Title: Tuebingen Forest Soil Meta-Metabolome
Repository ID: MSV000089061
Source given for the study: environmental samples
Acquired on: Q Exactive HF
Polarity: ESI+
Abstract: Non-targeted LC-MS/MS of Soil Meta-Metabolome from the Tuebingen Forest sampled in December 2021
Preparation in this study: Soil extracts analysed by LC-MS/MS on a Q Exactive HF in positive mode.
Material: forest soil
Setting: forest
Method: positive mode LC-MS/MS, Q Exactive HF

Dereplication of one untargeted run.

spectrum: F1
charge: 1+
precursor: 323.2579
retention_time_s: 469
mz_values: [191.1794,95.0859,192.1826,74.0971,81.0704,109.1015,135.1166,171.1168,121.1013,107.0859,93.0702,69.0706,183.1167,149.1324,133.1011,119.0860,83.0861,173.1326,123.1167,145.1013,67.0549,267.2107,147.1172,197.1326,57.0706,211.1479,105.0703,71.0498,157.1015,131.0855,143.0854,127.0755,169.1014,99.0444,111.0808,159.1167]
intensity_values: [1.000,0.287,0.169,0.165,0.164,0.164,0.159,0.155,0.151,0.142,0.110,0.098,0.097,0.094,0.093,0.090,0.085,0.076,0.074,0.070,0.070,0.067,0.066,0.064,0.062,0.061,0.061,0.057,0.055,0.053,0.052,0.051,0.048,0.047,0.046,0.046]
ion: ["C14H23+ (loss of C6H12O3)","C7H11+",null,null,"C6H9+","C8H13+",null,null,null,"C8H11+","C7H9+","C5H9+",null,"C11H17+ (loss of C9H18O3)",null,"C9H11+","C6H11+",null,null,null,"C5H7+",null,null,null,"C4H9+",null,"C8H9+","C4H7O+",null,null,"C11H11+ (loss of C9H24O3)","C7H11O2+ (loss of C13H24O)","C13H13+ (loss of C7H22O3)","C5H7O2+","C7H11O+",null]
Ion C20H35O3+, likely [M+H]+ of C20H34O3; structure open. Confidence 0.94.

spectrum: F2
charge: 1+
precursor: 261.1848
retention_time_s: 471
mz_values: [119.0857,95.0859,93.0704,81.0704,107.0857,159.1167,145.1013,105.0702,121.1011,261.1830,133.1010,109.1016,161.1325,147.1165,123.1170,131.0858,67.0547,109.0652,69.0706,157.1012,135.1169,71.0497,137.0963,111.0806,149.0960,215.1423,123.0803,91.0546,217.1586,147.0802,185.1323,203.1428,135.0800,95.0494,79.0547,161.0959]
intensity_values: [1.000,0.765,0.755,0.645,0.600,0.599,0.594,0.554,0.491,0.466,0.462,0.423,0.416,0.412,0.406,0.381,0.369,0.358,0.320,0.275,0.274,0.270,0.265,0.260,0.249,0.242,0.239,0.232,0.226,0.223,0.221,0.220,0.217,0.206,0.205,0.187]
ion: ["C9H11+ (loss of C8H14O2)","C7H11+ (loss of C10H14O2)","C7H9+ (loss of C10H16O2)","C6H9+ (loss of C11H16O2)","C8H11+ (loss of C9H14O2)",null,null,"C8H9+ (loss of C9H16O2)",null,"precursor",null,"C8H13+ (loss of C9H12O2)","C12H17+ (loss of C5H8O2)",null,null,null,"C5H7+ (loss of C12H18O2)","C7H9O+ (loss of C10H16O)","C5H9+ (loss of C12H16O2)",null,null,"C4H7O+ (loss of C13H18O)","C9H13O+ (loss of C8H12O)","C7H11O+ (loss of C10H14O)","C10H13O+ (loss of C7H12O)",null,"C8H11O+ (loss of C9H14O)","C7H7+ (loss of C10H18O2)","C15H21O+ (loss of C2H4O)",null,"C14H17+ (loss of C3H8O2)","C14H19O+ (loss of C3H6O)","C9H11O+ (loss of C8H14O)","C6H7O+ (loss of C11H18O)","C6H7+ (loss of C11H18O2)","C11H13O+ (loss of C6H12O)"]
Composition C17H25O2+; not identified further. Confidence 1.00.

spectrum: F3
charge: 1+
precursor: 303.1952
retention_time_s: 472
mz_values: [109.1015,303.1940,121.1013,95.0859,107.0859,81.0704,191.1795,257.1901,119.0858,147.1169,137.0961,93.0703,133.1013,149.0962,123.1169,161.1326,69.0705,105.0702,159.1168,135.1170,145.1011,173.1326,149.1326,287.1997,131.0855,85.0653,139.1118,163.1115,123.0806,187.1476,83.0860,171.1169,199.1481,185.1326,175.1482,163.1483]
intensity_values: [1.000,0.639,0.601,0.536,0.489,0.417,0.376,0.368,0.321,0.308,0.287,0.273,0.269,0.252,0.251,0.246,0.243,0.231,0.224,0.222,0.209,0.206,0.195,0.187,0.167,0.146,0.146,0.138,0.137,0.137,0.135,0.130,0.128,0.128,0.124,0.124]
ion: ["C8H13+ (loss of C11H14O3)","precursor",null,"C7H11+","C8H11+ (loss of C11H16O3)","C6H9+",null,"C18H25O+ (loss of CH2O2)","C9H11+ (loss of C10H16O3)",null,"C9H13O+ (loss of C10H14O2)","C7H9+",null,"C10H13O+ (loss of C9H14O2)",null,"C12H17+ (loss of C7H10O3)","C5H9+","C8H9+ (loss of C11H18O3)",null,null,null,null,"C11H17+ (loss of C8H10O3)",null,null,null,"C9H15O+ (loss of C10H12O2)","C11H15O+ (loss of C8H12O2)","C8H11O+ (loss of C11H16O2)","C14H19+ (loss of C5H8O3)",null,null,"C15H19+ (loss of C4H8O3)","C14H17+ (loss of C5H10O3)",null,null]
Level 3: related to the [M+H]+ ion of 7-ethenyl-1,4a,7-trimethyl-6-oxo-2,3,4,8,8a,9,10,10a-octahydrophenanthrene-1-carboxylic acid, C=CC1(C)CC2CCC3C(C)(C(=O)O)CCCC3(C)C2=CC1=O, with -CH2 (-14.0157 Da). 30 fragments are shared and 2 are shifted. That gives C19H26O3 ([M+H]+). The formula is firmer than the structure.

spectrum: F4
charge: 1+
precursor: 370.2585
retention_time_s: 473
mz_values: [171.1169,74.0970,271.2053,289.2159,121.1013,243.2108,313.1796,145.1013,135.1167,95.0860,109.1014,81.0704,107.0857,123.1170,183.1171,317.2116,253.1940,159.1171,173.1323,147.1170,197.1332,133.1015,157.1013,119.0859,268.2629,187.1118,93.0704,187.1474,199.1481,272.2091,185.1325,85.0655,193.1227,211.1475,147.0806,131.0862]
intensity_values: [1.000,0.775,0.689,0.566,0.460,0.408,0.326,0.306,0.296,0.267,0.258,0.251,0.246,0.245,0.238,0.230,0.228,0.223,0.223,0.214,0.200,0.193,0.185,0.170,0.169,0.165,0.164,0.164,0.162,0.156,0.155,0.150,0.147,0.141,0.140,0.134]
ion: [null,null,"C19H27O+ (loss of CH9NO4)","C19H29O2+ (loss of CH7NO3)",null,"C18H27+ (loss of C2H9NO5)",null,null,null,"C7H11+","C8H13+","C6H9+","C8H11+",null,"C14H15+ (loss of C6H21NO5)","C20H29O3+ (loss of 2 H2O + NH3)",null,null,null,null,"C15H17+ (loss of C5H19NO5)",null,null,"C9H11+",null,"C13H15O+ (loss of C7H21NO4)","C7H9+",null,"C15H19+ (loss of C5H17NO5)",null,"C14H17+ (loss of C6H19NO5)","C5H9O+","C12H17O2+ (loss of C8H19NO3)",null,null,null]
Composition C20H36NO5+; not identified further. Confidence 1.00.

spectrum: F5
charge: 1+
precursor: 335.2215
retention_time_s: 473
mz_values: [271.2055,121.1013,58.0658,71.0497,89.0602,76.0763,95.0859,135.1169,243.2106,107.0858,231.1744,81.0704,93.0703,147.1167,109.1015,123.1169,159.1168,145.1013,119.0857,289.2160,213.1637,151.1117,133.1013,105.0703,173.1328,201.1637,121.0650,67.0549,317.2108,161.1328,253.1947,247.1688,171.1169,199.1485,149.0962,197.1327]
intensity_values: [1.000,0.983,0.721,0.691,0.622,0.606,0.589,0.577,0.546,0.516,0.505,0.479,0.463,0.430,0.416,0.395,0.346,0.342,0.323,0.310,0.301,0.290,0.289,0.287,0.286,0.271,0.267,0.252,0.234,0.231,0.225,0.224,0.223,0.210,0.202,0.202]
ion: ["C19H27O+ (loss of CH2O2 + H2O)",null,null,"C4H7O+",null,null,"C7H11+",null,"C18H27+ (loss of C2H4O4)","C8H11+","C16H23O+ (loss of C4H8O3)","C6H9+","C7H9+",null,"C8H13+",null,null,null,"C9H11+","C19H29O2+ (loss of CH2O2)","C16H21+ (loss of C4H10O4)","C10H15O+ (loss of C10H16O3)",null,"C8H9+",null,"C15H21+ (loss of C5H10O4)","C8H9O+","C5H7+","C20H29O3+ (loss of H2O)","C12H17+ (loss of C8H14O4)","C19H25+ (loss of CH6O4)","C16H23O2+ (loss of C4H8O2)",null,"C15H19+ (loss of C5H12O4)","C10H13O+ (loss of C10H18O3)",null]
Ion C20H31O4+, likely [M+H]+ of C20H30O4; structure open. Confidence 0.91.
Chance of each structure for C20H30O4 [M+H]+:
C=CC1(C)CC(O)C2(CCC3C(C)(C(=O)O)CCCC3(C)C2=O)C1, p=0.06
CC1(C(=O)O)CCCC2(C)C3CCC4CC3(CCC12)CC4C(=O)O, p=0.06
Agathic acid, C=C1CCC2C(C)(C(=O)O)CCCC2(C)C1CCC(C)=CC(=O)O, p=0.05
CC12CCC3C4(C)CCCC(C)(C(=O)O)C4CCC3(C1)C(O)C2=O, p=0.04
CC1C(=O)C23CCC4C(C)(C(=O)O)CCCC4(C)C2(O)CCC1C3, p=0.04
not listed, p=0.75

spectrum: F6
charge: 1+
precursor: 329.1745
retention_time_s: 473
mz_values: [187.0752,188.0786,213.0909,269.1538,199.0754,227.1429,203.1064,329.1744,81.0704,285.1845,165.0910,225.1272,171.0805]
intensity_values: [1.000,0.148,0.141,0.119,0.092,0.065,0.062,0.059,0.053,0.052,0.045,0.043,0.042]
ion: ["C12H11O2+ (loss of C8H14O2)",null,"C14H13O2+ (loss of C6H12O2)","C18H21O2+ (loss of C2H4O2)","C13H11O2+ (loss of C7H14O2)","C16H19O+ (loss of C4H6O3)","C13H15O2+ (loss of C7H10O2)","precursor","C6H9+","C19H25O2+ (loss of CO2)","C10H13O2+ (loss of C10H12O2)","C16H17O+ (loss of C4H8O3)","C12H11O+ (loss of C8H14O3)"]
Composition C20H25O4+; not identified further. Confidence 1.00.

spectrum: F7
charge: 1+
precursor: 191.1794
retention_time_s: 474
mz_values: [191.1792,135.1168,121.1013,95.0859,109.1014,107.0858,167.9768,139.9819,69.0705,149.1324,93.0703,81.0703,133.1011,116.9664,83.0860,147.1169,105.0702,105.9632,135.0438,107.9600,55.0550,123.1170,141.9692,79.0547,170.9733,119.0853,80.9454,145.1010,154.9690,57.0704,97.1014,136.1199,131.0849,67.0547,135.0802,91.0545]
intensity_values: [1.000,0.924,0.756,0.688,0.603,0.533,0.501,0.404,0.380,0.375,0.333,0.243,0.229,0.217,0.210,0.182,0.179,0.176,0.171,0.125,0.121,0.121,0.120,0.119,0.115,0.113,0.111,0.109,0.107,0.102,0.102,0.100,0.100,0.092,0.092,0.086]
ion: ["precursor",null,null,"C7H11+ (loss of C7H12)","C8H13+ (loss of C6H10)","C8H11+ (loss of C6H12)",null,null,"C5H9+ (loss of C9H14)","C11H17+ (loss of C3H6)","C7H9+ (loss of C7H14)","C6H9+ (loss of C8H14)",null,null,"C6H11+ (loss of C8H12)",null,"C8H9+ (loss of C6H14)",null,null,null,"C4H7+ (loss of C10H16)",null,null,"C6H7+ (loss of C8H16)",null,"C9H11+ (loss of C5H12)",null,null,null,"C4H9+ (loss of C10H14)","C7H13+ (loss of C7H10)",null,null,"C5H7+ (loss of C9H16)",null,"C7H7+ (loss of C7H16)"]
Composition C14H23+; not identified further. Confidence 1.00.

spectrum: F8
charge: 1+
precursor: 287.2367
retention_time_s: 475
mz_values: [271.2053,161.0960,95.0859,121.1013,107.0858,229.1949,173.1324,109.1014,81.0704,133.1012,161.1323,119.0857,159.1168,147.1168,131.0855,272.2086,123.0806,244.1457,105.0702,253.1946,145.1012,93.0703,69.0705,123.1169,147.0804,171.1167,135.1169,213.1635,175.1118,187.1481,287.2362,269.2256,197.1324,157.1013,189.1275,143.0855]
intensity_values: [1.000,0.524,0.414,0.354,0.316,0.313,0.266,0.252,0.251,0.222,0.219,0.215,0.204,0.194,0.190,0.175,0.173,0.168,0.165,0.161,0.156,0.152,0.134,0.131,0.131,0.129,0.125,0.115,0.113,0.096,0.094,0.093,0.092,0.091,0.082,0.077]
ion: ["C19H27O+ (loss of CH4)","C11H13O+ (loss of C9H18)","C7H11+ (loss of C13H20O)",null,"C8H11+ (loss of C12H20O)","C17H25+ (loss of C3H6O)",null,"C8H13+ (loss of C12H18O)","C6H9+",null,"C12H17+ (loss of C8H14O)","C9H11+ (loss of C11H20O)",null,null,null,null,"C8H11O+ (loss of C12H20)",null,"C8H9+ (loss of C12H22O)","C19H25+ (loss of CH6O)",null,"C7H9+ (loss of C13H22O)","C5H9+",null,null,null,null,"C16H21+ (loss of C4H10O)","C12H15O+ (loss of C8H16)","C14H19+ (loss of C6H12O)","precursor",null,null,null,"C13H17O+ (loss of C7H14)","C11H11+ (loss of C9H20O)"]
Composition C20H31O+; not identified further. Confidence 1.00.

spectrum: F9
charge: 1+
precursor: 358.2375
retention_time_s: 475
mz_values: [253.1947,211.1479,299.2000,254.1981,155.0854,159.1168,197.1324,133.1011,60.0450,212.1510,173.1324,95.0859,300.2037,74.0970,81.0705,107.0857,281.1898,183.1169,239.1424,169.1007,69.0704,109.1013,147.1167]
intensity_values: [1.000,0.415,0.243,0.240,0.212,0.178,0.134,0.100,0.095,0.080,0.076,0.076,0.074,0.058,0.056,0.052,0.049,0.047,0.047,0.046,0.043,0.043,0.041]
ion: ["C19H25+ (loss of C3H7NO3)","C16H19+ (loss of C6H13NO3)",null,null,"C12H11+",null,"C15H17+ (loss of C7H15NO3)",null,"C2H6NO+",null,null,"C7H11+",null,"C4H12N+","C6H9+","C8H11+","C20H25O+ (loss of C2H7NO2)","C14H15+ (loss of C8H17NO3)",null,"C13H13+ (loss of C9H19NO3)","C5H9+","C8H13+",null]
Composition C22H32NO3+; not identified further. Class: Prenol lipids. Confidence 0.99.

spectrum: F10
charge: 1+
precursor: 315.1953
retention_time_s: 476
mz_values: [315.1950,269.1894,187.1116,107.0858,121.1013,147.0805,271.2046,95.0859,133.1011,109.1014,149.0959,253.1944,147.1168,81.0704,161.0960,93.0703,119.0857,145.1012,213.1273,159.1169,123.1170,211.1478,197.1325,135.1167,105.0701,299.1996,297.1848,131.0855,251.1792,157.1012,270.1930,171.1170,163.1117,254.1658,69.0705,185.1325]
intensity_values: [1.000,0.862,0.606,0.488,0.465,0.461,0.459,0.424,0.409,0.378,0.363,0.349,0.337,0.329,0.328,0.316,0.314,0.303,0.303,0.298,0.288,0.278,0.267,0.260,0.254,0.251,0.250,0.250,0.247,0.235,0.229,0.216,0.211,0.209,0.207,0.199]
ion: ["precursor","C19H25O+ (loss of CH2O2)","C13H15O+ (loss of C7H12O2)","C8H11+",null,null,null,"C7H11+",null,"C8H13+","C10H13O+ (loss of C10H14O2)",null,null,"C6H9+","C11H13O+ (loss of C9H14O2)","C7H9+","C9H11+ (loss of C11H16O3)",null,"C15H17O+ (loss of C5H10O2)",null,null,"C16H19+ (loss of C4H8O3)","C15H17+ (loss of C5H10O3)",null,"C8H9+",null,"C20H25O2+ (loss of H2O)",null,"C19H23+ (loss of CH2O2 + H2O)",null,null,null,"C11H15O+ (loss of C9H12O2)",null,"C5H9+","C14H17+ (loss of C6H10O3)"]
Composition C20H27O3+; not identified further. Confidence 1.00.

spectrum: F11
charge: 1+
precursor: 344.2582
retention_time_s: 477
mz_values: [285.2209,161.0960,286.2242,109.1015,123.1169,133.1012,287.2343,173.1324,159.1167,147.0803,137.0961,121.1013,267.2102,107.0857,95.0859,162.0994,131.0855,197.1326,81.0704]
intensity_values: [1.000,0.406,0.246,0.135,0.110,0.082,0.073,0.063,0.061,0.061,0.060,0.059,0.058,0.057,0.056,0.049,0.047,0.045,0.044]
ion: ["C20H29O+ (loss of C2H5NO)","C11H13O+ (loss of C11H21NO)",null,"C8H13+",null,null,null,null,null,null,"C9H13O+",null,"C20H27+ (loss of C2H7NO2)","C8H11+","C7H11+",null,null,"C15H17+ (loss of C7H17NO2)","C6H9+"]
Composition C22H34NO2+; not identified further. Confidence 1.00.

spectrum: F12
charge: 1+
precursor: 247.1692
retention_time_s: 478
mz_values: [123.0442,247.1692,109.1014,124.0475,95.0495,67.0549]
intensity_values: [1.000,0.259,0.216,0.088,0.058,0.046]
ion: ["C7H7O2+ (loss of C9H16)","precursor","C8H13+ (loss of C8H10O2)",null,"C6H7O+ (loss of C10H16O)","C5H7+ (loss of C11H16O2)"]
Composition C16H23O2+; not identified further. Confidence 1.00.

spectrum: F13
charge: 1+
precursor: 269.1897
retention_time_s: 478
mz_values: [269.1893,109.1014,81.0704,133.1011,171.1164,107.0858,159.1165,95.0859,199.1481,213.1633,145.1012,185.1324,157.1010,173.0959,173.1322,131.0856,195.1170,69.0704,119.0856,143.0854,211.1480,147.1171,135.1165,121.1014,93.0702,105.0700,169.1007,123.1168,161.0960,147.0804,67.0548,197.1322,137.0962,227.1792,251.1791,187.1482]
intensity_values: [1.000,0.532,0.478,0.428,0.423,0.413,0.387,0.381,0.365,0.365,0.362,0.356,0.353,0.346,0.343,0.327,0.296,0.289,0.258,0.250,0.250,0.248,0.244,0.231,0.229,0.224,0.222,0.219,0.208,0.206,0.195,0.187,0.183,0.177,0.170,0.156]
ion: ["precursor","C8H13+ (loss of C11H12O)","C6H9+ (loss of C13H16O)",null,null,"C8H11+ (loss of C11H14O)",null,"C7H11+ (loss of C12H14O)","C15H19+ (loss of C4H6O)","C16H21+ (loss of C3H4O)",null,"C14H17+ (loss of C5H8O)",null,"C12H13O+ (loss of C7H12)",null,null,"C15H15+ (loss of C4H10O)","C5H9+","C9H11+ (loss of C10H14O)","C11H11+ (loss of C8H14O)","C16H19+ (loss of C3H6O)",null,null,null,"C7H9+ (loss of C12H16O)","C8H9+ (loss of C11H16O)","C13H13+ (loss of C6H12O)",null,"C11H13O+ (loss of C8H12)",null,"C5H7+","C15H17+ (loss of C4H8O)","C9H13O+ (loss of C10H12)","C17H23+ (loss of C2H2O)","C19H23+ (loss of H2O)","C14H19+ (loss of C5H6O)"]
Composition C19H25O+; not identified further. Confidence 1.00.

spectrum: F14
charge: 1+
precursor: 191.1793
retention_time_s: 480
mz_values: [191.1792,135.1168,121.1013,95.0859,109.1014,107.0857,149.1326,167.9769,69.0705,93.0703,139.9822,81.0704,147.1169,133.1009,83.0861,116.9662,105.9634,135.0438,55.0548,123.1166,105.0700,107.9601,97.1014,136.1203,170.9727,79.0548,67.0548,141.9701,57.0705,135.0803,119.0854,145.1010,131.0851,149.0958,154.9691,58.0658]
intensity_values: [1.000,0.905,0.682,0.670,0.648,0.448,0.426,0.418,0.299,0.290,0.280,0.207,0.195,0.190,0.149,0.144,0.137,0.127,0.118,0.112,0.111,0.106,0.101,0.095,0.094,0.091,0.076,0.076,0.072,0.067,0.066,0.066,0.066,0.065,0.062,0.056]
ion: ["precursor",null,null,"C7H11+ (loss of C7H12)","C8H13+ (loss of C6H10)","C8H11+ (loss of C6H12)","C11H17+ (loss of C3H6)",null,"C5H9+ (loss of C9H14)","C7H9+ (loss of C7H14)",null,"C6H9+ (loss of C8H14)",null,null,"C6H11+ (loss of C8H12)",null,null,null,"C4H7+ (loss of C10H16)",null,"C8H9+ (loss of C6H14)",null,"C7H13+ (loss of C7H10)",null,null,"C6H7+ (loss of C8H16)","C5H7+ (loss of C9H16)",null,"C4H9+ (loss of C10H14)",null,"C9H11+ (loss of C5H12)",null,null,null,null,null]
Composition C14H23+; not identified further. Confidence 1.00.

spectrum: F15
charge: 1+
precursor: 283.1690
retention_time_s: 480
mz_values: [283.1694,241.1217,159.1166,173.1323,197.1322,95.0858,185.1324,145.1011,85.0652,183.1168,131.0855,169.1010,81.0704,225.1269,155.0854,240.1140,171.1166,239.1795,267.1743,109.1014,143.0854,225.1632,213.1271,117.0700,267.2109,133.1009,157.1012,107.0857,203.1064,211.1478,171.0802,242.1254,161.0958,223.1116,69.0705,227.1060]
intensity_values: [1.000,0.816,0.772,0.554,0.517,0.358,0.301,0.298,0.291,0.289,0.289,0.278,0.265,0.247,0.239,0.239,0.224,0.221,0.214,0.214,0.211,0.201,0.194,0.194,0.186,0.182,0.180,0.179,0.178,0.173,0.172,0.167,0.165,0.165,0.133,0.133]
ion: ["precursor","C16H17O2+ (loss of C3H6)",null,null,"C15H17+ (loss of C4H6O2)","C7H11+ (loss of C12H12O2)","C14H17+ (loss of C5H6O2)",null,"C5H9O+ (loss of C14H14O)","C14H15+ (loss of C5H8O2)",null,"C13H13+ (loss of C6H10O2)","C6H9+","C16H17O+ (loss of C3H6O)","C12H11+ (loss of C7H12O2)","C16H16O2+•",null,"C18H23+ (loss of CO2)",null,"C8H13+ (loss of C11H10O2)","C11H11+ (loss of C8H12O2)","C17H21+ (loss of C2H2O2)","C15H17O+ (loss of C4H6O)","C9H9+ (loss of C10H14O2)",null,null,null,"C8H11+ (loss of C11H12O2)","C13H15O2+ (loss of C6H8)","C16H19+ (loss of C3H4O2)","C12H11O+ (loss of C7H12O)",null,"C11H13O+ (loss of C8H10O)","C16H15O+ (loss of C3H8O)","C5H9+",null]
Composition C19H23O2+; not identified further. Confidence 0.99.

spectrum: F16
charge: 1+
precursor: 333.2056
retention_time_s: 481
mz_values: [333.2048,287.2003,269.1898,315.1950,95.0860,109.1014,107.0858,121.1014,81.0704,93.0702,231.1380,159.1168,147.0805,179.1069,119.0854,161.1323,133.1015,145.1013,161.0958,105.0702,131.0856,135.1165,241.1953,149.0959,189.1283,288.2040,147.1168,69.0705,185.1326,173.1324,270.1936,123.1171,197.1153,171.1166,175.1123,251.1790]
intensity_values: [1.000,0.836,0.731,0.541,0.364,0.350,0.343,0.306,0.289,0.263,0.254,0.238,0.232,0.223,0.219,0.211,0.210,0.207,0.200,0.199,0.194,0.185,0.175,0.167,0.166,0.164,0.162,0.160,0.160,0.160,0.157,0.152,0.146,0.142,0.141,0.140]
ion: ["precursor","C19H27O2+ (loss of CH2O2)","C19H25O+ (loss of CH2O2 + H2O)","C20H27O3+ (loss of H2O)","C7H11+","C8H13+","C8H11+",null,"C6H9+","C7H9+","C15H19O2+ (loss of C5H10O2)",null,null,"C11H15O2+ (loss of C9H14O2)","C9H11+","C12H17+ (loss of C8H12O4)",null,null,"C11H13O+ (loss of C9H16O3)","C8H9+",null,null,"C18H25+ (loss of C2H4O4)","C10H13O+ (loss of C10H16O3)","C13H17O+ (loss of C7H12O3)",null,null,"C5H9+","C14H17+ (loss of C6H12O4)",null,null,null,null,null,"C12H15O+ (loss of C8H14O3)","C19H23+ (loss of CH6O4)"]
Ion C20H29O4+, likely [M+H]+ of C20H28O4; structure open. Confidence 0.93.

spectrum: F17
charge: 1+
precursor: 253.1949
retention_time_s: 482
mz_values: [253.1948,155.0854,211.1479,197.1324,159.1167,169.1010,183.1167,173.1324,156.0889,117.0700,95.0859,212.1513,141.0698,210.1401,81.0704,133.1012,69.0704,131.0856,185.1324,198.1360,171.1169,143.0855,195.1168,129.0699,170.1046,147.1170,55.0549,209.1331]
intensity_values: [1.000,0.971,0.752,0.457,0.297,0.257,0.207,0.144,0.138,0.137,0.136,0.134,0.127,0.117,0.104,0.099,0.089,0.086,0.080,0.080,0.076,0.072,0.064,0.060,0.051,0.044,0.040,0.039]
ion: ["precursor","C12H11+ (loss of C7H14)","C16H19+ (loss of C3H6)","C15H17+ (loss of C4H8)",null,"C13H13+ (loss of C6H12)","C14H15+ (loss of C5H10)",null,null,"C9H9+ (loss of C10H16)","C7H11+ (loss of C12H14)",null,"C11H9+ (loss of C8H16)","C16H18+•","C6H9+ (loss of C13H16)",null,"C5H9+ (loss of C14H16)",null,"C14H17+ (loss of C5H8)",null,null,"C11H11+ (loss of C8H14)","C15H15+ (loss of C4H10)","C10H9+ (loss of C9H16)",null,null,"C4H7+ (loss of C15H18)","C16H17+ (loss of C3H8)"]
Composition C19H25+; not identified further. Confidence 1.00.

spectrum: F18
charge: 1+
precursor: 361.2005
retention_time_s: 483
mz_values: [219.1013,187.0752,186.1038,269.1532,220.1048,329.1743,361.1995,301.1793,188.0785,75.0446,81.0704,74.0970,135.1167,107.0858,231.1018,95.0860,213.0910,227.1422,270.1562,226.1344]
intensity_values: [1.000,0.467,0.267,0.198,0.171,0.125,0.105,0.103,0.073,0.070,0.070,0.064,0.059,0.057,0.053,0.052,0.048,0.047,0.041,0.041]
ion: ["C13H15O3+ (loss of C8H14O2)","C12H11O2+ (loss of C9H18O3)","C13H14O+•","C18H21O2+ (loss of C3H8O3)",null,"C20H25O4+ (loss of CH4O)","precursor",null,null,"C3H7O2+","C6H9+",null,null,"C8H11+","C14H15O3+ (loss of C7H14O2)","C7H11+","C14H13O2+ (loss of C7H16O3)",null,null,null]
Ion C21H29O5+, likely [M+H]+ of C21H28O5; structure open. Confidence 0.89.
Chance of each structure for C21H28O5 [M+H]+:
COC(=O)c1cc2c(cc1OC)C1(C)CCCC(C)(C(=O)OC)C1CC2, p=0.41
COC(=O)C1(C)CCCC2(C)c3cc(OC)c(OC(C)=O)cc3CCC12, p=0.10
COC(=O)C1(C)CCCC2(C)c3cc(OCCC(=O)O)ccc3CCC12, p=0.05
not listed, p=0.44
